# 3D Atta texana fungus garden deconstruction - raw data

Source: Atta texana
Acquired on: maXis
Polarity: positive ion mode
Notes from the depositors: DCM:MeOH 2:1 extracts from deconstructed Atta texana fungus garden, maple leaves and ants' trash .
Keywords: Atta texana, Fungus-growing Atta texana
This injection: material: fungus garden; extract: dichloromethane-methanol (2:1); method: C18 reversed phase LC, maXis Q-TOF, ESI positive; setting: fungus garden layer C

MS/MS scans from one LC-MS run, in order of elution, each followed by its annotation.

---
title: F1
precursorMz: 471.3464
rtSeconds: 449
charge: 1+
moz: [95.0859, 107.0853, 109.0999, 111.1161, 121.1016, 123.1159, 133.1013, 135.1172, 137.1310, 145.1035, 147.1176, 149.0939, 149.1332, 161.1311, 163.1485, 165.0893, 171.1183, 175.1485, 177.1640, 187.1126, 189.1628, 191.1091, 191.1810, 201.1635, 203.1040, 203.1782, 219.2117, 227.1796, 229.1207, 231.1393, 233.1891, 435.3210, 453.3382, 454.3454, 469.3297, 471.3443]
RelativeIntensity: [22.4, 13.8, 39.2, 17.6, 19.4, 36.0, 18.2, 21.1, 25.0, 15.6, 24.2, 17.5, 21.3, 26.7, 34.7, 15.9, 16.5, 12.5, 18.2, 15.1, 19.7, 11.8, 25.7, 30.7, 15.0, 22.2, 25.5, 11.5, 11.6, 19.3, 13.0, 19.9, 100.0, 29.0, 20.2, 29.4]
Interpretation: Ion formula C30H47O4+; adduct and structure open.
Peak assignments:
  95.0859: C7H11+
  107.0853: C8H11+
  111.1161: C8H15+
  123.1159: C9H15+
  135.1172: C10H15+
  149.1332: C11H17+
  163.1485: C12H19+
  175.1485: C13H19+
  177.1640: C13H21+
  189.1628: C14H21+
  201.1635: C15H21+
  203.1782: C15H23+
  219.2117: C16H27+
  227.1796: C17H23+
  233.1891: C16H25O+
  453.3382: C30H45O3+ loss of H2O
  454.3454: C30H46O3+•
  471.3443: C30H47O4+ precursor

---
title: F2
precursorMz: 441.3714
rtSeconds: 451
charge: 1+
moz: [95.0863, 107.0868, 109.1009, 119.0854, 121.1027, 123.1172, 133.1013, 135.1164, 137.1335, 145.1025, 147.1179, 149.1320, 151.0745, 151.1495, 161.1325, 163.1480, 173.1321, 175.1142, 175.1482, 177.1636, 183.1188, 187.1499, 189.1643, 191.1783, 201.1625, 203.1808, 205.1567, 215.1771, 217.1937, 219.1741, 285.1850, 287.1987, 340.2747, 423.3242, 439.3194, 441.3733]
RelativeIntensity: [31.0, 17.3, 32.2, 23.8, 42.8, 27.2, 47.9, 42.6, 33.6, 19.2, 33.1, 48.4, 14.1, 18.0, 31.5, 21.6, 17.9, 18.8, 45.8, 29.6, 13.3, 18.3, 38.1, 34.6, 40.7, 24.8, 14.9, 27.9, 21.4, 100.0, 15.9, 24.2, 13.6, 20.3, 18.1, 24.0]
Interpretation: Likely formula C30H48O2 ([M+H]+, ion C30H49O2+).
Peak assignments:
  95.0863: C7H11+
  109.1009: C8H13+
  119.0854: C9H11+
  123.1172: C9H15+
  135.1164: C10H15+
  149.1320: C11H17+
  151.0745: C9H11O2+
  161.1325: C12H17+
  163.1480: C12H19+
  175.1482: C13H19+
  177.1636: C13H21+
  189.1643: C14H21+
  191.1783: C14H23+
  219.1741: C15H23O+
  285.1850: C19H25O2+
  340.2747: C24H36O+•
  441.3733: C30H49O2+ precursor

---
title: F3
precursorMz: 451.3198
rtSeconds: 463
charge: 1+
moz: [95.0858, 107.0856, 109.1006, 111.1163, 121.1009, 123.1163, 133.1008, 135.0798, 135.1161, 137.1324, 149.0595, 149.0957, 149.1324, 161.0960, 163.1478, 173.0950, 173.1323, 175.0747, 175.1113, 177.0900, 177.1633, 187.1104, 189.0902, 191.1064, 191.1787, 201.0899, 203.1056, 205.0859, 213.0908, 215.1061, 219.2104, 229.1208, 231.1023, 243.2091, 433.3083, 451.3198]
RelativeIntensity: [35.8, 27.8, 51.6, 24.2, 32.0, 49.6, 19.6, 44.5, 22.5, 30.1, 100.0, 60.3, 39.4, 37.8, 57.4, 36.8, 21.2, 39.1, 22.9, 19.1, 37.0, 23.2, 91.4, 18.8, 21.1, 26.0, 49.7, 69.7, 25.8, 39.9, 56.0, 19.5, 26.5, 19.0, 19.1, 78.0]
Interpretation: Tentative composition C30H43O3+.
Peak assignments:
  95.0858: C7H11+
  107.0856: C8H11+
  109.1006: C8H13+
  111.1163: C8H15+
  123.1163: C9H15+
  135.0798: C9H11O+
  135.1161: C10H15+
  137.1324: C10H17+
  149.0595: C9H9O2+
  149.0957: C10H13O+
  149.1324: C11H17+
  161.0960: C11H13O+
  163.1478: C12H19+
  173.0950: C12H13O+
  175.0747: C11H11O2+
  175.1113: C12H15O+
  177.0900: C11H13O2+
  177.1633: C13H21+
  189.0902: C12H13O2+
  191.1064: C12H15O2+
  191.1787: C14H23+
  201.0899: C13H13O2+
  203.1056: C13H15O2+
  205.0859: C12H13O3+
  213.0908: C14H13O2+
  215.1061: C14H15O2+
  219.2104: C16H27+
  231.1023: C14H15O3+
  433.3083: C30H41O2+ loss of H2O
  451.3198: C30H43O3+ precursor

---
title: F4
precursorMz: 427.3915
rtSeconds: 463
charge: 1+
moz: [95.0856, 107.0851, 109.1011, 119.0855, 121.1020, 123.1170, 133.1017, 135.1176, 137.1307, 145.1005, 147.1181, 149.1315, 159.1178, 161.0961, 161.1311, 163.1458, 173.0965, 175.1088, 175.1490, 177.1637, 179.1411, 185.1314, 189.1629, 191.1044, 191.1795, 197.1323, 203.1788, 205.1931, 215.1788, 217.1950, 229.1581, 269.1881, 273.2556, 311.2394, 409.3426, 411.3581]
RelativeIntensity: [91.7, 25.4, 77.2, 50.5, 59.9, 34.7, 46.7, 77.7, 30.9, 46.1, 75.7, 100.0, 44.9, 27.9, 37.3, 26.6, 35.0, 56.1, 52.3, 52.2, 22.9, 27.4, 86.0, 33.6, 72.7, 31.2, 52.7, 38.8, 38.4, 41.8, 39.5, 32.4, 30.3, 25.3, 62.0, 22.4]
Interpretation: Likely formula C30H50O ([M+H]+, ion C30H51O+). Class: Prenol lipids.
Peak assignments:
  95.0856: C7H11+
  107.0851: C8H11+
  109.1011: C8H13+
  119.0855: C9H11+
  123.1170: C9H15+
  135.1176: C10H15+
  149.1315: C11H17+
  161.0961: C11H13O+
  173.0965: C12H13O+
  177.1637: C13H21+
  185.1314: C14H17+
  189.1629: C14H21+
  191.1795: C14H23+
  197.1323: C15H17+
  203.1788: C15H23+
  215.1788: C16H23+
  217.1950: C16H25+
  229.1581: C16H21O+

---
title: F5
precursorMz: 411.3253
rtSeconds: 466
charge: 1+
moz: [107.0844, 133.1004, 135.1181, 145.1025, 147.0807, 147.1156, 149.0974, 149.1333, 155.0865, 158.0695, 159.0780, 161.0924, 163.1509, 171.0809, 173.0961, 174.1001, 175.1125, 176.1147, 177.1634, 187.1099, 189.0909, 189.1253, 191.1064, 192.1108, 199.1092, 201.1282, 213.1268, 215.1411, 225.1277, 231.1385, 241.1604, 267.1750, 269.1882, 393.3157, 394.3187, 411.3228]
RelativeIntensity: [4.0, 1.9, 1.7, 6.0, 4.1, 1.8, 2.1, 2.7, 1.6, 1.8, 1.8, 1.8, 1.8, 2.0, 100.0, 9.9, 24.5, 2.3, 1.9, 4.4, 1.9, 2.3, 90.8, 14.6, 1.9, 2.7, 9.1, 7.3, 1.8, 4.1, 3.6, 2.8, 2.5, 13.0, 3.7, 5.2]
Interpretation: Ion formula C28H43O2+; adduct and structure open. Class: Steroids and steroid derivatives.
Peak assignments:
  147.0807: C10H11O+
  173.0961: C12H13O+
  175.1125: C12H15O+
  191.1064: C12H15O2+
  213.1268: C15H17O+
  231.1385: C15H19O2+
  393.3157: C28H41O+ loss of H2O
  411.3228: C28H43O2+ precursor

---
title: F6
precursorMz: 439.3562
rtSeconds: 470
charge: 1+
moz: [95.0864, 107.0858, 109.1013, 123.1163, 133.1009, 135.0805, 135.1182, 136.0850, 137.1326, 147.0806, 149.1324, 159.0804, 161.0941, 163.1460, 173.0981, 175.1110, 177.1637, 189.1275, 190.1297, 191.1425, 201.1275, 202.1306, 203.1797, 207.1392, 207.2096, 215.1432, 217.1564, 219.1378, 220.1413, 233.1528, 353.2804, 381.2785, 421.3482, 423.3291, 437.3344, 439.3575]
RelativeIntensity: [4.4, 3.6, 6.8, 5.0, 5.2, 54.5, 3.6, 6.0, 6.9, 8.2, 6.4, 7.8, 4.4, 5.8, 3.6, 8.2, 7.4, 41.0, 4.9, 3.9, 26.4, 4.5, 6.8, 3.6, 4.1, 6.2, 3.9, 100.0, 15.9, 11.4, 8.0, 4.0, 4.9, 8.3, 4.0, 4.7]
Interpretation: Ion formula C30H47O2+; adduct and structure open.
Peak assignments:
  95.0864: C7H11+
  109.1013: C8H13+
  123.1163: C9H15+
  135.0805: C9H11O+
  137.1326: C10H17+
  147.0806: C10H11O+
  149.1324: C11H17+
  159.0804: C11H11O+
  175.1110: C12H15O+
  177.1637: C13H21+
  189.1275: C13H17O+
  201.1275: C14H17O+
  203.1797: C15H23+
  207.2096: C15H27+
  215.1432: C15H19O+
  219.1378: C14H19O2+
  233.1528: C15H21O2+
  421.3482: C30H45O+ loss of H2O
  439.3575: C30H47O2+ precursor

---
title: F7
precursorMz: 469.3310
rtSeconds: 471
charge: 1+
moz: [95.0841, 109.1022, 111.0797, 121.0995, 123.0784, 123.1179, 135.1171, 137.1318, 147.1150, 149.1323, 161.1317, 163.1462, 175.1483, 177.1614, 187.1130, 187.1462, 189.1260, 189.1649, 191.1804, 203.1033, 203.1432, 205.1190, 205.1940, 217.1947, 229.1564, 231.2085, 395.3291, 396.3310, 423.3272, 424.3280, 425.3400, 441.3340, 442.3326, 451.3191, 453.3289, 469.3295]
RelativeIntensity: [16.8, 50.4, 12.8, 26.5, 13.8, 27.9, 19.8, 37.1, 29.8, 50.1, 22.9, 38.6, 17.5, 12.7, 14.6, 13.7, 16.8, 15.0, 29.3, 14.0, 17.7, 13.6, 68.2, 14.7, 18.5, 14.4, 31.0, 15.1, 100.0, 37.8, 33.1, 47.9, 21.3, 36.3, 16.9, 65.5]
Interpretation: Ion formula C30H45O4+; adduct and structure open.
Peak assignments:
  111.0797: C7H11O+
  135.1171: C10H15+
  137.1318: C10H17+
  149.1323: C11H17+
  161.1317: C12H17+
  175.1483: C13H19+
  203.1432: C14H19O+
  205.1940: C15H25+
  217.1947: C16H25+
  395.3291: C28H43O+ loss of C2H2O3
  423.3272: C29H43O2+ loss of CH2O2
  425.3400: C29H45O2+ loss of CO2
  441.3340: C29H45O3+ loss of CO
  451.3191: C30H43O3+ loss of H2O
  469.3295: C30H45O4+ precursor

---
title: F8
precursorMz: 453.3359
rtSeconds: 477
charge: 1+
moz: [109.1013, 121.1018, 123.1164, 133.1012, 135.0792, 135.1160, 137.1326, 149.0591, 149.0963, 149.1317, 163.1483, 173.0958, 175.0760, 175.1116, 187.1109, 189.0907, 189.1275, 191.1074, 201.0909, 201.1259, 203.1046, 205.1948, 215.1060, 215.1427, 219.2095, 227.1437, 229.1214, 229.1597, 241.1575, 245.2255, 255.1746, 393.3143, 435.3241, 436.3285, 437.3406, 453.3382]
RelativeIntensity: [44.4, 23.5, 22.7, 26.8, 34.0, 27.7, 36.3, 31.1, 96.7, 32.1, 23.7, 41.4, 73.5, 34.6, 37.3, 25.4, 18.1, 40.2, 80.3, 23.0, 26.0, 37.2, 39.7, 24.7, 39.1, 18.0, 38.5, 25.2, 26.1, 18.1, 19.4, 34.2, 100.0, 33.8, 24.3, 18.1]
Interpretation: Ion formula C30H45O3+; adduct and structure open.
Peak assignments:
  109.1013: C8H13+
  123.1164: C9H15+
  135.1160: C10H15+
  137.1326: C10H17+
  149.0591: C9H9O2+
  149.0963: C10H13O+
  149.1317: C11H17+
  163.1483: C12H19+
  173.0958: C12H13O+
  175.0760: C11H11O2+
  175.1116: C12H15O+
  187.1109: C13H15O+
  189.0907: C12H13O2+
  189.1275: C13H17O+
  191.1074: C12H15O2+
  201.0909: C13H13O2+
  205.1948: C15H25+
  215.1060: C14H15O2+
  215.1427: C15H19O+
  219.2095: C16H27+
  227.1437: C16H19O+
  229.1214: C15H17O2+
  229.1597: C16H21O+
  241.1575: C17H21O+
  245.2255: C18H29+
  255.1746: C18H23O+
  393.3143: C28H41O+ loss of C2H4O2
  435.3241: C30H43O2+ loss of H2O
  453.3382: C30H45O3+ precursor

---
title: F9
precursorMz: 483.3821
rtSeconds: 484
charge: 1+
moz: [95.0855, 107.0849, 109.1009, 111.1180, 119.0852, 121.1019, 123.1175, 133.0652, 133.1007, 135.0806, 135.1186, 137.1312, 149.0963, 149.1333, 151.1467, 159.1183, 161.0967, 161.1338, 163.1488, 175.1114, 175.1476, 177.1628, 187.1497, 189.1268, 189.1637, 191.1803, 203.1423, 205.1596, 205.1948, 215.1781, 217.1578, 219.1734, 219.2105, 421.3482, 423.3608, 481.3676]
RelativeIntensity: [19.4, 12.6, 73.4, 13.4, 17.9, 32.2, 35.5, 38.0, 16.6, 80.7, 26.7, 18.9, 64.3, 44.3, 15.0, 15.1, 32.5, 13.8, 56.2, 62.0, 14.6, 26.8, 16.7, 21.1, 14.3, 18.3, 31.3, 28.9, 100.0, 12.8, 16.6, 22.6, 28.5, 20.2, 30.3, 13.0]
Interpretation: Likely formula C32H50O3 ([M+H]+, ion C32H51O3+).
Peak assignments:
  95.0855: C7H11+
  107.0849: C8H11+
  109.1009: C8H13+
  119.0852: C9H11+
  123.1175: C9H15+
  133.0652: C9H9O+
  135.0806: C9H11O+
  149.0963: C10H13O+
  149.1333: C11H17+
  161.0967: C11H13O+
  163.1488: C12H19+
  175.1114: C12H15O+
  175.1476: C13H19+
  177.1628: C13H21+
  189.1268: C13H17O+
  189.1637: C14H21+
  191.1803: C14H23+
  203.1423: C14H19O+
  205.1596: C14H21O+
  205.1948: C15H25+
  215.1781: C16H23+
  217.1578: C15H21O+
  219.1734: C15H23O+
  219.2105: C16H27+
  421.3482: C30H45O+ loss of C2H6O2
  423.3608: C30H47O+ loss of C2H4O2

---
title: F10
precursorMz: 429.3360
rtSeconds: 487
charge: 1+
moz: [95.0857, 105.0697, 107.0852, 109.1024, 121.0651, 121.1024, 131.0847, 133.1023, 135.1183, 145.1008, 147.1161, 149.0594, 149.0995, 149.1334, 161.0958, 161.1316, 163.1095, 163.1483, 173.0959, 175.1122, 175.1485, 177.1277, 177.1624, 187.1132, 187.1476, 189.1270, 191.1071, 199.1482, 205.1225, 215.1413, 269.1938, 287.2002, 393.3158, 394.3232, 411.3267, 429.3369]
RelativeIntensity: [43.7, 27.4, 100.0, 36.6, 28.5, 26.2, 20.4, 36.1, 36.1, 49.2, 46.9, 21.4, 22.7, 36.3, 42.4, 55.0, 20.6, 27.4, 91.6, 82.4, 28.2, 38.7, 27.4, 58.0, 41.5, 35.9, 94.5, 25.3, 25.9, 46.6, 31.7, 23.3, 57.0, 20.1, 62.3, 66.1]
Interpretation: Likely formula C28H44O3 ([M+H]+, ion C28H45O3+). Class: Steroids and steroid derivatives.
Possible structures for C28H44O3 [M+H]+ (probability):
  30% Ergosterol peroxide, CC(C)C(C)C=CC(C)C1CCC2C1(C)CCC1C23C=CC2(CC(O)CCC12C)OO3
  9% CC(C)CC=CC(C)C1CCC2C1(C)CCC1C23C=CC2(CC(C)(O)CCC12C)OO3
  4% CC(C)C(C)C=CC(C)C1CCC2(C)C1CCC1C3(C)CCC(O)CC34C=CC12OO4
  57% other
Peak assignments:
  95.0857: C7H11+
  105.0697: C8H9+
  107.0852: C8H11+
  121.0651: C8H9O+
  131.0847: C10H11+
  149.0594: C9H9O2+
  161.0958: C11H13O+
  161.1316: C12H17+
  163.1483: C12H19+
  173.0959: C12H13O+
  175.1122: C12H15O+
  175.1485: C13H19+
  177.1277: C12H17O+
  187.1476: C14H19+
  189.1270: C13H17O+
  191.1071: C12H15O2+
  199.1482: C15H19+
  205.1225: C13H17O2+
  287.2002: C19H27O2+
  393.3158: C28H41O+ loss of 2 H2O
  394.3232: C28H42O+•
  411.3267: C28H43O2+ loss of H2O
  429.3369: C28H45O3+ precursor

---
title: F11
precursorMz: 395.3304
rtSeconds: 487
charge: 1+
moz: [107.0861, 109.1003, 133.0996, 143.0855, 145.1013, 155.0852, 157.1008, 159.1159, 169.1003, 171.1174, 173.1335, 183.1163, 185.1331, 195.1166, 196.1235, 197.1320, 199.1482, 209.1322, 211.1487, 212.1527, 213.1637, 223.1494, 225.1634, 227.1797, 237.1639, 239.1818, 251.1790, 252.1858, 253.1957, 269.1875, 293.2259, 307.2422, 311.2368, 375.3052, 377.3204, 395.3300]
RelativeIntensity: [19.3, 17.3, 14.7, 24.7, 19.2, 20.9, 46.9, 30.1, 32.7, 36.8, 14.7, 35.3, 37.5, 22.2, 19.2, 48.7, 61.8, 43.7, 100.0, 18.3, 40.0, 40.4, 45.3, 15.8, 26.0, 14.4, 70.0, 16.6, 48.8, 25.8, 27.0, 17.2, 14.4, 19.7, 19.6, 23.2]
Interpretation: Ion formula C28H43O+; adduct and structure open.
Possible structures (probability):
  17% Cerevisterol, CC(C)C(C)C=CC(C)C1CCC2C3=CC(O)C4(O)CC(O)CCC4(C)C3CCC21C as [M+H-2H2O]+
  14% ergosta-5,7,22,24(28)-tetraen-3beta-ol, C=C(C=CC(C)C1CCC2C3=CC=C4CC(O)CCC4(C)C3CCC21C)C(C)C as [M+H]+
  6% 2beta,3beta,12alpha-trihydroxyergosta-7,22-diene, CC(C)C(C)C=CC(C)C1CCC2C3=CCC4CC(O)C(O)CC4(C)C3CC(O)C21C as [M+H-2H2O]+
  63% other
Peak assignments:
  107.0861: C8H11+
  109.1003: C8H13+
  143.0855: C11H11+
  155.0852: C12H11+
  157.1008: C12H13+
  159.1159: C12H15+
  169.1003: C13H13+
  171.1174: C13H15+
  183.1163: C14H15+
  185.1331: C14H17+
  195.1166: C15H15+
  196.1235: C15H16+•
  197.1320: C15H17+
  199.1482: C15H19+
  209.1322: C16H17+
  211.1487: C16H19+
  213.1637: C16H21+
  225.1634: C17H21+
  227.1797: C17H23+
  237.1639: C18H21+
  251.1790: C19H23+
  252.1858: C19H24+•
  253.1957: C19H25+
  293.2259: C22H29+
  307.2422: C23H31+ loss of C5H12O
  311.2368: C22H31O+ loss of C6H12
  377.3204: C28H41+ loss of H2O
  395.3300: C28H43O+ precursor

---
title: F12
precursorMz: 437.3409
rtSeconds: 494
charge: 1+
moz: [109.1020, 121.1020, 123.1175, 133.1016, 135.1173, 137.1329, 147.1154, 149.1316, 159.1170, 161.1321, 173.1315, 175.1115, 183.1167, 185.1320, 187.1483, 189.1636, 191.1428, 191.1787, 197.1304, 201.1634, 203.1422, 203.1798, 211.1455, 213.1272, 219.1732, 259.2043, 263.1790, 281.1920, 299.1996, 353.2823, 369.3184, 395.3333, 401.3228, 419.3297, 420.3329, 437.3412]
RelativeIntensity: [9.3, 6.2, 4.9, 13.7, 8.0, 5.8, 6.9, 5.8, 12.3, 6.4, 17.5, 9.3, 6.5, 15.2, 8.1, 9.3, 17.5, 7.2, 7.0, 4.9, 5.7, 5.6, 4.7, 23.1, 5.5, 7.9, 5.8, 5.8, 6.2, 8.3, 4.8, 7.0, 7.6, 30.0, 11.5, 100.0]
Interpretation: Likely formula C30H44O2 ([M+H]+, ion C30H45O2+). Class: Prenol lipids.
Peak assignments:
  109.1020: C8H13+
  123.1175: C9H15+
  135.1173: C10H15+
  137.1329: C10H17+
  149.1316: C11H17+
  159.1170: C12H15+
  161.1321: C12H17+
  175.1115: C12H15O+
  183.1167: C14H15+
  185.1320: C14H17+
  187.1483: C14H19+
  189.1636: C14H21+
  191.1428: C13H19O+
  191.1787: C14H23+
  201.1634: C15H21+
  203.1422: C14H19O+
  203.1798: C15H23+
  213.1272: C15H17O+
  219.1732: C15H23O+
  259.2043: C18H27O+
  263.1790: C20H23+
  299.1996: C20H27O2+
  353.2823: C25H37O+ loss of C5H8O
  419.3297: C30H43O+ loss of H2O
  437.3412: C30H45O2+ precursor

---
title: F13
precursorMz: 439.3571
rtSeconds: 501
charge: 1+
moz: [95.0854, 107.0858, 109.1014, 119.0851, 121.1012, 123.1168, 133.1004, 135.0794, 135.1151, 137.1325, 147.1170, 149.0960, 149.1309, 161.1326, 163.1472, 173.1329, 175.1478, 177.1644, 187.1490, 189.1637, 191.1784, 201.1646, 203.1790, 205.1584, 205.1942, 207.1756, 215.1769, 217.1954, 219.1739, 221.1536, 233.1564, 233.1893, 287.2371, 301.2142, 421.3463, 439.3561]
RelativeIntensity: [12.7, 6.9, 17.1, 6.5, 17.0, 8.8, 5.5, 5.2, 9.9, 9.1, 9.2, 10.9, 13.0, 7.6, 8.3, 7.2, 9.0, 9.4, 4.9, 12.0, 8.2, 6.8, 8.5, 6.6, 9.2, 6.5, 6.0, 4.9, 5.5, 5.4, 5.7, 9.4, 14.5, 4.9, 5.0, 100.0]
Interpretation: Ion formula C30H47O2+; adduct and structure open. Class: Prenol lipids.
Peak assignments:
  95.0854: C7H11+
  107.0858: C8H11+
  109.1014: C8H13+
  119.0851: C9H11+
  123.1168: C9H15+
  135.0794: C9H11O+
  137.1325: C10H17+
  149.0960: C10H13O+
  161.1326: C12H17+
  163.1472: C12H19+
  175.1478: C13H19+
  177.1644: C13H21+
  189.1637: C14H21+
  191.1784: C14H23+
  201.1646: C15H21+
  203.1790: C15H23+
  205.1584: C14H21O+
  205.1942: C15H25+
  217.1954: C16H25+
  219.1739: C15H23O+
  221.1536: C14H21O2+
  233.1893: C16H25O+
  287.2371: C20H31O+
  421.3463: C30H45O+ loss of H2O
  439.3561: C30H47O2+ precursor

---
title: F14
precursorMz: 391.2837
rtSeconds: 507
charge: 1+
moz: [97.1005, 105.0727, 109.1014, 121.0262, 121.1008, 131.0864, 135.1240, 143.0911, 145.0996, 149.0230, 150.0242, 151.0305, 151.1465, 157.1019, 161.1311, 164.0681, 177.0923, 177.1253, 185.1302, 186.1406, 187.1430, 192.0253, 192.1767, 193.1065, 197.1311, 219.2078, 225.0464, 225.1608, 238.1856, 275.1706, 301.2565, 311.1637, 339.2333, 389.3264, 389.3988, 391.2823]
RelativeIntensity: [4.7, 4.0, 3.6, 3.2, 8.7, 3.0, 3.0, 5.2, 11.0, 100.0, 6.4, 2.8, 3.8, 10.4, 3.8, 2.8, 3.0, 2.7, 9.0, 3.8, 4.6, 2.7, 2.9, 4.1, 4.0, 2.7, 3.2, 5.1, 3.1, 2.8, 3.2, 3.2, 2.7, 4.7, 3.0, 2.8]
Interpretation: Likely formula C24H38O4 ([M+H]+, ion C24H39O4+). Class: Benzene and substituted derivatives.
Possible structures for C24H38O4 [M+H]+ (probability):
  6% Dioctyl Phthalate, CCCCCCCCOC(=O)c1ccccc1C(=O)OCCCCCCCC
  4% Di-n-2-propylpentylphthalate, CCCC(CCC)COC(=O)c1ccccc1C(=O)OCC(CCC)CCC
  3% 2-O-octan-3-yl 1-O-octyl benzene-1,2-dicarboxylate, CCCCCCCCOC(=O)c1ccccc1C(=O)OC(CC)CCCCC
  3% 1-O-heptyl 2-O-nonyl benzene-1,2-dicarboxylate, CCCCCCCCCOC(=O)c1ccccc1C(=O)OCCCCCCC
  84% other
Peak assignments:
  97.1005: C7H13+
  149.0230: C8H5O3+
  157.1019: C12H13+
  391.2823: C24H39O4+ precursor

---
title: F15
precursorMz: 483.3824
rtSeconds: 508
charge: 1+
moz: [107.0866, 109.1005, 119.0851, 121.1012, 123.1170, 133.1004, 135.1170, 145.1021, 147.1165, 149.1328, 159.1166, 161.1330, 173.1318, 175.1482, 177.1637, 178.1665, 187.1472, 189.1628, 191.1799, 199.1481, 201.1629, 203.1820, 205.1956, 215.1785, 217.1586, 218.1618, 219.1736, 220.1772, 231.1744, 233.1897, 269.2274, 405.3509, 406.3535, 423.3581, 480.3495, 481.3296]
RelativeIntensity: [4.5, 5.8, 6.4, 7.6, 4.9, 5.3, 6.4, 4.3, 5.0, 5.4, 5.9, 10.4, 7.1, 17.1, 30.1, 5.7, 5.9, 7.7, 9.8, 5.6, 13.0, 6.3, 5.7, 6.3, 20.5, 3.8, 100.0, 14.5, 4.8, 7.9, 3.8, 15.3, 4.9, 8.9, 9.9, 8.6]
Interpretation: Likely formula C32H50O3 ([M+H]+, ion C32H51O3+).
Peak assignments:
  109.1005: C8H13+
  119.0851: C9H11+
  123.1170: C9H15+
  135.1170: C10H15+
  149.1328: C11H17+
  159.1166: C12H15+
  161.1330: C12H17+
  175.1482: C13H19+
  177.1637: C13H21+
  187.1472: C14H19+
  189.1628: C14H21+
  191.1799: C14H23+
  199.1481: C15H19+
  201.1629: C15H21+
  205.1956: C15H25+
  215.1785: C16H23+
  217.1586: C15H21O+
  219.1736: C15H23O+
  231.1744: C16H23O+
  233.1897: C16H25O+
  405.3509: C30H45+ loss of C2H6O3

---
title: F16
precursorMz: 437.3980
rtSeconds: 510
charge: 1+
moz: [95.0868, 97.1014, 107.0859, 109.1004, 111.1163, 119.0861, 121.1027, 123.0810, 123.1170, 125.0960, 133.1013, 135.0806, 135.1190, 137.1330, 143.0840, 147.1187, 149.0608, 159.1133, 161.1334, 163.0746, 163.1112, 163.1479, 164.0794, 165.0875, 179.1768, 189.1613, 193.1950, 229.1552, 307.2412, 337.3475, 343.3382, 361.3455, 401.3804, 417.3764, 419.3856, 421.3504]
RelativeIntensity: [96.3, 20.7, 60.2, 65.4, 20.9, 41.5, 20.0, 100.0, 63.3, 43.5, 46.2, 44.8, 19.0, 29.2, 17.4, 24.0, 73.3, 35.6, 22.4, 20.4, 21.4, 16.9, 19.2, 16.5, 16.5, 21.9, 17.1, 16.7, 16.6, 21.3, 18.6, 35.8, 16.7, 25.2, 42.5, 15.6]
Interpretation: Ion formula C28H53O3+; adduct and structure open.
Peak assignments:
  97.1014: C7H13+
  107.0859: C8H11+
  109.1004: C8H13+
  111.1163: C8H15+
  119.0861: C9H11+
  123.0810: C8H11O+
  123.1170: C9H15+
  125.0960: C8H13O+
  135.0806: C9H11O+
  137.1330: C10H17+
  163.1112: C11H15O+
  163.1479: C12H19+
  193.1950: C14H25+
  337.3475: C23H45O+
  361.3455: C25H45O+ loss of C3H8O2

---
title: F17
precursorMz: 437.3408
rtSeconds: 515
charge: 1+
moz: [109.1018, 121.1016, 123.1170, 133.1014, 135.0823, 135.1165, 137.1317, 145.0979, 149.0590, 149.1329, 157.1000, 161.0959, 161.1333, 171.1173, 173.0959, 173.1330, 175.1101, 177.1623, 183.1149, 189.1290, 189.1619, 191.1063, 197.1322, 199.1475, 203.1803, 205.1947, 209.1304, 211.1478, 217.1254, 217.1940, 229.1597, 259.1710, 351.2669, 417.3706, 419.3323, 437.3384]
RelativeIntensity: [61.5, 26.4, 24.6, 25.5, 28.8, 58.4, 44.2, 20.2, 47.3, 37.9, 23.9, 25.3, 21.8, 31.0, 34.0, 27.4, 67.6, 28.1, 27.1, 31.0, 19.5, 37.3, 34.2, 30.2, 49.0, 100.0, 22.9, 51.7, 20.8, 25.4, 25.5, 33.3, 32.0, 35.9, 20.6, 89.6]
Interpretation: Ion formula C30H45O2+; adduct and structure open.
Peak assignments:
  109.1018: C8H13+
  123.1170: C9H15+
  135.1165: C10H15+
  137.1317: C10H17+
  149.0590: C9H9O2+
  149.1329: C11H17+
  161.0959: C11H13O+
  161.1333: C12H17+
  171.1173: C13H15+
  173.0959: C12H13O+
  191.1063: C12H15O2+
  197.1322: C15H17+
  199.1475: C15H19+
  203.1803: C15H23+
  205.1947: C15H25+
  211.1478: C16H19+
  217.1940: C16H25+
  351.2669: C25H35O+ loss of C5H10O
  419.3323: C30H43O+ loss of H2O
  437.3384: C30H45O2+ precursor

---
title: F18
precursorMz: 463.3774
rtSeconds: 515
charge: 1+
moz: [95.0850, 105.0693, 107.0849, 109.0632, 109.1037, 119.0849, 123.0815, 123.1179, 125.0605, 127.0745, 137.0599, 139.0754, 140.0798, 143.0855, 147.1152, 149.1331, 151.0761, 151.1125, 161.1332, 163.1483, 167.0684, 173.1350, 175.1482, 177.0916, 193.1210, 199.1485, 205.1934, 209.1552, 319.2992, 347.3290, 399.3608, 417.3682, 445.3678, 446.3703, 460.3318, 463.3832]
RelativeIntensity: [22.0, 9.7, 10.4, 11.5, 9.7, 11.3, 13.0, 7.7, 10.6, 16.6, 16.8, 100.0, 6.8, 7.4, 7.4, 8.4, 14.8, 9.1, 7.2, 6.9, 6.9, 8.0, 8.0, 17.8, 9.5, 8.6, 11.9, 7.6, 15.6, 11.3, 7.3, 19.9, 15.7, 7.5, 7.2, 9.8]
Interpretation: Ion formula C29H51O4+; adduct and structure open.
Possible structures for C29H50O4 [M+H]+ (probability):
  19% (3beta,22R,23R,24S)-3,22,23-Trihydroxystigmastan-6-one, CCC(C(C)C)C(O)C(O)C(C)C1CCC2C3CC(=O)C4CC(O)CCC4(C)C3CCC12C
  9% 5alpha,6beta-dihydroxycholestan-3beta-yl acetate, CC(=O)OC1CCC2(C)C3CCC4(C)C(C(C)CCCC(C)C)CCC4C3CC(O)C2(O)C1
  4% CC(=O)OC1CC2C3CCC(C(C)CCCC(C)C)C3(C)CCC2C2(C)CCC(O)CC12O
  68% other
Peak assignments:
  95.0850: C7H11+
  105.0693: C8H9+
  107.0849: C8H11+
  119.0849: C9H11+
  125.0605: C7H9O2+
  127.0745: C7H11O2+
  137.0599: C8H9O2+
  139.0754: C8H11O2+
  143.0855: C11H11+
  149.1331: C11H17+
  151.0761: C9H11O2+
  151.1125: C10H15O+
  161.1332: C12H17+
  163.1483: C12H19+
  175.1482: C13H19+
  177.0916: C11H13O2+
  199.1485: C15H19+
  319.2992: C22H39O+
  347.3290: C24H43O+
  399.3608: C28H47O+ loss of CH2O2 + H2O
  445.3678: C29H49O3+ loss of H2O
  463.3832: C29H51O4+ precursor
